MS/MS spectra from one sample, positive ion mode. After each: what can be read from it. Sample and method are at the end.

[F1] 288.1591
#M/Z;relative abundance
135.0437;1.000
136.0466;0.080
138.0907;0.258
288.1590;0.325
Level 2: Piperanine | C17H21NO3 | [M+H]+ | O=C(C=CCCc1ccc2c(c1)OCO2)N1CCCCC1. Belongs to Organoheterocyclic compounds > Benzodioxoles. Eluted at 6.0 min.
Assigned peaks: 135.0437 C8H7O2+ methylenedioxybenzyl or methoxybenzoyl; 138.0907 C8H12NO+; 288.1590 C17H22NO3+ (precursor)

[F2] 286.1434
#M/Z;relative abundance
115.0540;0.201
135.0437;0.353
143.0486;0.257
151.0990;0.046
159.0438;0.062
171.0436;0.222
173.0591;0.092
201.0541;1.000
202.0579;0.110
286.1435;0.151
[M+H]+ of Piperine (C17H19NO3); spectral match. O=C(C=CC=Cc1ccc2c(c1)OCO2)N1CCCCC1. Compound class: Alkaloids and derivatives. Eluted at 6.0 min.
Assigned peaks: 115.0540 C9H7+; 135.0437 C8H7O2+; 143.0486 C10H7O+; 159.0438 C10H7O2+; 171.0436 C11H7O2+; 173.0591 C11H9O2+; 201.0541 C12H9O3+ (loss of C5H11N); 286.1435 C17H20NO3+ (precursor)

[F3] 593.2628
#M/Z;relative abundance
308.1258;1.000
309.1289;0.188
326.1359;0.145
Ion formula C34H38N2NaO6+; adduct and structure open. Eluted at 6.0 min.
Assigned peaks: 326.1359 C17H21NNaO4+

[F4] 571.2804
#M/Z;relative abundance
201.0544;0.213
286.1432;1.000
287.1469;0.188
Ion formula C34H39N2O6+; adduct and structure open. Eluted at 6.0 min.
Assigned peaks: 201.0544 C12H9O3+; 286.1432 C17H20NO3+

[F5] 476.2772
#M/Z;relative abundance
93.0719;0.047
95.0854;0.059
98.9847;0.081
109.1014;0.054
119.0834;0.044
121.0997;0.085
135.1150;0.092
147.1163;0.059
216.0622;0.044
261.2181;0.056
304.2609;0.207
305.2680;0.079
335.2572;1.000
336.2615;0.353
lysophosphatidylethanolamine; LPE 18:3; C23H42NO7P; [M+H]+. Double-bond position and branching are not determined. Eluted at 6.5 min.
Assigned peaks: 95.0854 C7H11+; 98.9847 H4O4P+; 109.1014 C8H13+; 147.1163 C11H15+; 216.0622 C5H15NO6P+; 305.2680 C17H37O4+; 335.2572 C21H35O3+

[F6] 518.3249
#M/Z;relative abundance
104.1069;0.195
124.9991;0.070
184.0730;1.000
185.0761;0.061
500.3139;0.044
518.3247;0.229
Fragments are those of a lysophosphatidylcholine. Mass fits LPC 18:3, C26H48NO7P, as [M+H]+. Eluted at 6.5 min.
Assigned peaks: 104.1069 C5H14NO+; 124.9991 C2H6O4P+; 184.0730 C5H15NO4P+; 500.3139 C26H47NO6P+ (loss of H2O); 518.3247 C26H49NO7P+ (precursor)

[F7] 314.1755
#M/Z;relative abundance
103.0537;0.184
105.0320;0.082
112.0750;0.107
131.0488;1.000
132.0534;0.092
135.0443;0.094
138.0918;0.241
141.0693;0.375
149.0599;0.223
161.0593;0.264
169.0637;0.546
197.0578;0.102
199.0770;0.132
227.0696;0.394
Ion formula C19H24NO3+; adduct and structure open. Class: Benzodioxoles. Eluted at 6.5 min.
Assigned peaks: 103.0537 C8H7+; 112.0750 C6H10NO+; 131.0488 C9H7O+; 135.0443 C8H7O2+; 138.0918 C8H12NO+; 141.0693 C11H9+; 149.0599 C9H9O2+; 161.0593 C10H9O2+; 169.0637 C12H9O+; 227.0696 C14H11O3+ (loss of C5H13N)

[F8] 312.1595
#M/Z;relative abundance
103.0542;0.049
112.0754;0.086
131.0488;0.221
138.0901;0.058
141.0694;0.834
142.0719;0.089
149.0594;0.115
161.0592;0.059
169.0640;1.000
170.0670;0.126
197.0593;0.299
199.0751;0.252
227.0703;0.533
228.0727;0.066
Ion formula C19H22NO3+; adduct and structure open. Class: Benzodioxoles. Eluted at 6.5 min.
Assigned peaks: 103.0542 C8H7+; 112.0754 C6H10NO+; 131.0488 C9H7O+; 141.0694 C11H9+; 149.0594 C9H9O2+; 161.0592 C10H9O2+; 169.0640 C12H9O+; 197.0593 C13H9O2+; 199.0751 C13H11O2+; 227.0703 C14H11O3+ (loss of C5H11N)

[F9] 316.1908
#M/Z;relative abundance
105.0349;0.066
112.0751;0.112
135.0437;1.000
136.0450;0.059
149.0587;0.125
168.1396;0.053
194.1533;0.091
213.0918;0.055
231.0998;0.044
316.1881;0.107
C19H25NO3, [M+H]+: piperettine or an isomer (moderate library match). O=C(CCCCC=Cc1ccc2c(c1)OCO2)N1CCCCC1. Class: Organoheterocyclic compounds > Benzodioxoles. Eluted at 6.7 min.
Assigned peaks: 112.0751 C6H10NO+; 135.0437 C8H7O2+; 194.1533 C12H20NO+; 231.0998 C14H15O3+ (loss of C5H11N); 316.1881 C19H26NO3+ (precursor)

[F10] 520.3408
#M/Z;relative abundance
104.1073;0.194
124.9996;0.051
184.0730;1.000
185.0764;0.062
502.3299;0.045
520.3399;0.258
Fragments are those of a lysophosphatidylcholine. Mass fits LPC 18:2, C26H50NO7P, as [M+H]+. Double-bond position and branching are not determined. Eluted at 6.8 min.
Assigned peaks: 104.1073 C5H14NO+; 124.9996 C2H6O4P+; 184.0730 C5H15NO4P+; 502.3299 C26H49NO6P+ (loss of H2O); 520.3399 C26H51NO7P+ (precursor)

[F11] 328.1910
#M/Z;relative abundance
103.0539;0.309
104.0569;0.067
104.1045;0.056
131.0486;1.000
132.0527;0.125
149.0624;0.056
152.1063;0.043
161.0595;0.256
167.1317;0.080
Ion formula C20H26NO3+; adduct and structure open. Class: Benzodioxoles. Eluted at 6.8 min.
Assigned peaks: 103.0539 C8H7+; 131.0486 C9H7O+; 152.1063 C9H14NO+; 161.0595 C10H9O2+

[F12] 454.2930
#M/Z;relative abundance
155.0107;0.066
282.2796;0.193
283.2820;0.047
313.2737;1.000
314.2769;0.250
Level 3: LPE 16:0 | C21H44NO7P | [M+H]+. Eluted at 7.0 min.
Assigned peaks: 155.0107 C3H8O5P+; 282.2796 C18H36NO+; 313.2737 C19H37O3+

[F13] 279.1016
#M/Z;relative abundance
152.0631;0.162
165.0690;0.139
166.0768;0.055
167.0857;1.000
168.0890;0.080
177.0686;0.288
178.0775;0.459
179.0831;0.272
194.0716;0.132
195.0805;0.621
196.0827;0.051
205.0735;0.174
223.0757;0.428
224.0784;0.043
Ion formula C18H15O3+; adduct and structure open. Eluted at 7.0 min.
Assigned peaks: 165.0690 C13H9+; 167.0857 C13H11+; 177.0686 C14H9+; 178.0775 C14H10+•; 194.0716 C14H10O+•; 195.0805 C14H11O+ (loss of C4H4O2); 223.0757 C15H11O2+ (loss of C3H4O)
Ranked candidates for C18H14O3 [M+H]+: 2-ethoxy-3-phenylnaphthalene-1,4-dione, CCOC1=C(c2ccccc2)C(=O)c2ccccc2C1=O (0.29); other (0.71)

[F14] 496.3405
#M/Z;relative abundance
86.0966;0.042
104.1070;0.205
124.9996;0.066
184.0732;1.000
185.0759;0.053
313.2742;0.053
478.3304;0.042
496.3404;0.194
lysophosphatidylcholine; LPC 16:0; C24H50NO7P; [M+H]+. Branching and the place of the chain on the backbone are not determined. Eluted at 7.0 min.
Assigned peaks: 86.0966 C5H12N+; 104.1070 C5H14NO+; 124.9996 C2H6O4P+; 184.0732 C5H15NO4P+; 313.2742 C19H37O3+; 478.3304 C24H49NO6P+ (loss of H2O); 496.3404 C24H51NO7P+ (precursor)

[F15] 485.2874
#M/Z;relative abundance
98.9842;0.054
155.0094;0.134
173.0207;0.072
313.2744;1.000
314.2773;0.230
C22H45O9P, seen as [M+H]+: LPG 16:0. Belongs to lysophosphatidylglycerol. Eluted at 7.1 min.
Assigned peaks: 155.0094 C3H8O5P+; 173.0207 C3H10O6P+; 313.2744 C19H37O3+

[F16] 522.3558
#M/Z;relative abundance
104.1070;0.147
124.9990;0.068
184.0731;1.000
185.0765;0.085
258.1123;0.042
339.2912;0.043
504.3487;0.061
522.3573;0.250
lysophosphatidylcholine; LPC 18:1; C26H52NO7P; [M+H]+. Eluted at 7.2 min.
Assigned peaks: 104.1070 C5H14NO+; 124.9990 C2H6O4P+; 184.0731 C5H15NO4P+; 522.3573 C26H53NO7P+ (precursor)

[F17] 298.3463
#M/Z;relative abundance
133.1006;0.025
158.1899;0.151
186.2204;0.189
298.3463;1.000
Ion formula C20H44N+; adduct and structure open. Class: Organonitrogen compounds. Eluted at 7.3 min.
Assigned peaks: 158.1899 C10H24N+; 186.2204 C12H28N+; 298.3463 C20H44N+ (precursor)

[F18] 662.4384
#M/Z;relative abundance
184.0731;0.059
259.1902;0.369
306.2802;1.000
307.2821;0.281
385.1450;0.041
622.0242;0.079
No confident match or formula. Eluted at 7.6 min.

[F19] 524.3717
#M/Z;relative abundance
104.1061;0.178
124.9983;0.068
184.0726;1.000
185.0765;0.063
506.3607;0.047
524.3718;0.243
Fragments are those of a lysophosphatidylcholine. Mass fits LPC 18:0, C26H54NO7P, as [M+H]+. Eluted at 7.6 min.
Assigned peaks: 104.1061 C5H14NO+; 184.0726 C5H15NO4P+; 506.3607 C26H53NO6P+ (loss of H2O); 524.3718 C26H55NO7P+ (precursor)

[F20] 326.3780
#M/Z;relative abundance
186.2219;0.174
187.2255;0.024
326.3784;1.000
Didecyl-dimethylammonium, CCCCCCCCCC[N+](C)(C)CCCCCCCCCC or a close isomer (C22H48N, [M]+). Eluted at 7.9 min.
Assigned peaks: 186.2219 C12H28N+; 326.3784 C22H48N+ (precursor)
Ranked candidates for C22H48N [M]+: Didecyl-dimethylammonium, CCCCCCCCCC[N+](C)(C)CCCCCCCCCC (0.96); other (0.04)

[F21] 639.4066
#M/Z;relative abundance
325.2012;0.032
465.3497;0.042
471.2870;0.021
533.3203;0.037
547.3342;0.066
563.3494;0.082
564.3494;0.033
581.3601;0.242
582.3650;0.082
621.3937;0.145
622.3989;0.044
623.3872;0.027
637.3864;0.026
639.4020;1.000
No annotation. Eluted at 7.9 min.

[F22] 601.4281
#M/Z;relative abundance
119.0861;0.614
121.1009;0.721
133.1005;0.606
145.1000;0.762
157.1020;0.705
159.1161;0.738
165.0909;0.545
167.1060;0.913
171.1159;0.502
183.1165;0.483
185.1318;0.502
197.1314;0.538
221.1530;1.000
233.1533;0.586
Ion formula C40H57O4+; adduct and structure open. Class: Prenol lipids. Eluted at 8.4 min.
Assigned peaks: 119.0861 C9H11+; 121.1009 C9H13+; 133.1005 C10H13+; 145.1000 C11H13+; 159.1161 C12H15+; 165.0909 C10H13O2+; 167.1060 C10H15O2+; 171.1159 C13H15+; 183.1165 C14H15+; 185.1318 C14H17+; 197.1314 C15H17+; 221.1530 C14H21O2+; 233.1533 C15H21O2+

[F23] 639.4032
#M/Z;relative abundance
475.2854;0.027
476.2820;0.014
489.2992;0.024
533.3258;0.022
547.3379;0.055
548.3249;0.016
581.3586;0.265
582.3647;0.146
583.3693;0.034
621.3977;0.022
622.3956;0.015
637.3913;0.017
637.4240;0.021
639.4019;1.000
Unknown. Eluted at 8.6 min.

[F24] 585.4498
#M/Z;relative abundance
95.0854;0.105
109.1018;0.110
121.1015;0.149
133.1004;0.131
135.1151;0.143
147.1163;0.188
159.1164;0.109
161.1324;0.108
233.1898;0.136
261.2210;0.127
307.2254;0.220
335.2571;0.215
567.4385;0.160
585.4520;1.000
Tentative composition C37H61O5+. Eluted at 9.2 min.
Assigned peaks: 95.0854 C7H11+; 109.1018 C8H13+; 121.1015 C9H13+; 133.1004 C10H13+; 147.1163 C11H15+; 159.1164 C12H15+; 161.1324 C12H17+; 233.1898 C16H25O+; 261.2210 C18H29O+; 307.2254 C19H31O3+; 335.2571 C21H35O3+; 567.4385 C37H59O4+ (loss of H2O); 585.4520 C37H61O5+ (precursor)

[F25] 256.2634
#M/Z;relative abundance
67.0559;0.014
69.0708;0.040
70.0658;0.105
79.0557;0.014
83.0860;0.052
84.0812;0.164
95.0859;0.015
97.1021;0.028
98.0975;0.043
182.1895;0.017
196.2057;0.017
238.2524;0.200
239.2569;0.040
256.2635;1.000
Ion formula C16H34NO+; adduct and structure open. Eluted at 9.3 min.
Assigned peaks: 70.0658 C4H8N+; 83.0860 C6H11+; 84.0812 C5H10N+; 95.0859 C7H11+; 182.1895 C12H24N+ (loss of C4H10O); 196.2057 C13H26N+ (loss of C3H8O); 238.2524 C16H32N+ (loss of H2O); 256.2635 C16H34NO+ (precursor)

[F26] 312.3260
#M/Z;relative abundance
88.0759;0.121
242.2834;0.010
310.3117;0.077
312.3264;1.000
Ion C20H42NO+, likely [M+H]+ of C20H41NO; structure open. Eluted at 9.4 min.
Assigned peaks: 88.0759 C4H10NO+; 242.2834 C16H36N+ (loss of C4H6O); 312.3264 C20H42NO+ (precursor)
Ranked candidates for C20H41NO [M+H]+: N-hexadecylbutanamide, CCCCCCCCCCCCCCCCNC(=O)CCC (0.15); N-hexadecyl-2-methylpropanamide, CCCCCCCCCCCCCCCCNC(=O)C(C)C (0.06); 4-hexadecylmorpholine, CCCCCCCCCCCCCCCCN1CCOCC1 (0.04); other (0.75)

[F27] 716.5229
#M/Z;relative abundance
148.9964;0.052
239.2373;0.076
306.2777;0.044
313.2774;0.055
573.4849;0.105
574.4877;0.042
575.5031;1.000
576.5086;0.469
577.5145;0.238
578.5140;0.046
Fragments are those of a phosphatidylethanolamine. Mass fits PE 34:2, C39H74NO8P, as [M+H]+. Only the total of carbons and double bonds is known. Eluted at 9.6 min.
Assigned peaks: 239.2373 C16H31O+; 306.2777 C20H36NO+; 573.4849 C37H65O4+; 575.5031 C37H67O4+; 577.5145 C37H69O4+

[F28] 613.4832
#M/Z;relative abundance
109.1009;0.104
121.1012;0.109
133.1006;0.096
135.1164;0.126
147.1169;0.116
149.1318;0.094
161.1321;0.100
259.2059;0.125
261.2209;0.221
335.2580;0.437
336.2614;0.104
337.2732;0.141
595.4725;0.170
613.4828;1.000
Ion formula C39H65O5+; adduct and structure open. Eluted at 9.6 min.
Assigned peaks: 109.1009 C8H13+; 121.1012 C9H13+; 133.1006 C10H13+; 135.1164 C10H15+; 147.1169 C11H15+; 149.1318 C11H17+; 161.1321 C12H17+; 259.2059 C18H27O+; 261.2209 C18H29O+; 335.2580 C21H35O3+; 337.2732 C21H37O3+; 595.4725 C39H63O4+ (loss of H2O); 613.4828 C39H65O5+ (precursor)

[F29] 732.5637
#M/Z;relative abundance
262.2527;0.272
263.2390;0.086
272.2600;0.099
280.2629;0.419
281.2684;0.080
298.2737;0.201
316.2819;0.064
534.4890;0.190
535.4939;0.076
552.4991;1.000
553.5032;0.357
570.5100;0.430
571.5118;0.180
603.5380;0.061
Ion C40H78NO10+, likely [M+H]+ of C40H77NO10; structure open. Class: Sphingolipids. Eluted at 9.6 min.
Assigned peaks: 262.2527 C18H32N+; 280.2629 C18H34NO+; 298.2737 C18H36NO2+; 534.4890 C34H64NO3+; 552.4991 C34H66NO4+; 570.5100 C34H68NO5+

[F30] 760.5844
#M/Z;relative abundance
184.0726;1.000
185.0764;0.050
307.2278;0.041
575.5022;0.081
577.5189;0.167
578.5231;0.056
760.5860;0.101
Lipid: PC 34:1 (C42H82NO8P, [M+H]+). Eluted at 9.7 min.
Assigned peaks: 184.0726 C5H15NO4P+; 307.2278 C19H31O3+; 575.5022 C37H67O4+; 577.5189 C37H69O4+; 760.5860 C42H83NO8P+ (precursor)

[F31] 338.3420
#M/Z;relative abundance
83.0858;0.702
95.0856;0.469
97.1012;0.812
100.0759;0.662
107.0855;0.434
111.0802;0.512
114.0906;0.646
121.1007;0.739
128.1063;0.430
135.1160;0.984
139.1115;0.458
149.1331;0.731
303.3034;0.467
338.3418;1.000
Lipid FA 22:1 amide (C22H43NO, [M+H]+), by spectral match. The chain is known only by its carbons and double bonds. Class: fatty acid amide. Eluted at 9.7 min.
Assigned peaks: 83.0858 C6H11+; 95.0856 C7H11+; 97.1012 C7H13+; 100.0759 C5H10NO+; 107.0855 C8H11+; 111.0802 C7H11O+; 114.0906 C6H12NO+; 121.1007 C9H13+; 128.1063 C7H14NO+; 135.1160 C10H15+; 139.1115 C9H15O+; 149.1331 C11H17+; 303.3034 C22H39+ (loss of H2O + NH3); 338.3418 C22H44NO+ (precursor)

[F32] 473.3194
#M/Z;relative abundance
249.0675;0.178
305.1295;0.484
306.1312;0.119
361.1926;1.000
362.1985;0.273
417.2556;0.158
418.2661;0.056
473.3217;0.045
Ion C29H46O3P+, likely [M+H]+ of C29H45O3P; structure open. Class: Benzene and substituted derivatives. Eluted at 9.8 min.
Assigned peaks: 249.0675 C13H14O3P+; 305.1295 C17H22O3P+; 361.1926 C21H30O3P+; 417.2556 C25H38O3P+ (loss of C4H8); 473.3217 C29H46O3P+ (precursor)
Ranked candidates for C29H45O3P [M+H]+: CC(C)(C)c1ccc(OP(C)(=O)Oc2ccc(C(C)(C)C)cc2C(C)(C)C)c(C(C)(C)C)c1 (0.25); bis(2,4-ditert-butylphenyl) methyl phosphite, COP(Oc1ccc(C(C)(C)C)cc1C(C)(C)C)Oc1ccc(C(C)(C)C)cc1C(C)(C)C (0.14); Cc1cc(C(C)(C)C)c(OP(O)Oc2ccc(C(C)(C)C)cc2C(C)(C)C)c(C(C)(C)C)c1 (0.11); other (0.50)

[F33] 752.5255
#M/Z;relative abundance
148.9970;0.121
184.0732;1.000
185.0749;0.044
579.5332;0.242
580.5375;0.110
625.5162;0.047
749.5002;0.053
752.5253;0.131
Level 3: PC 34:5 | C42H74NO8P | [M+H]+. Sum composition; the individual chains are not resolved. Eluted at 9.9 min.
Assigned peaks: 184.0732 C5H15NO4P+; 579.5332 C37H71O4+; 625.5162 C41H69O4+

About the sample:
Source given for the study: food metagenome
Mass spectrometer: maXis
Food category: food_source_plant
Setting: solid material, frozen
Method: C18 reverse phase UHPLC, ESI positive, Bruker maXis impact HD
Material: Raw_vegetable_NFS
Extract: ethanol-water (19:1)
Dataset: GFOP - Food - Beverage - Data set 1
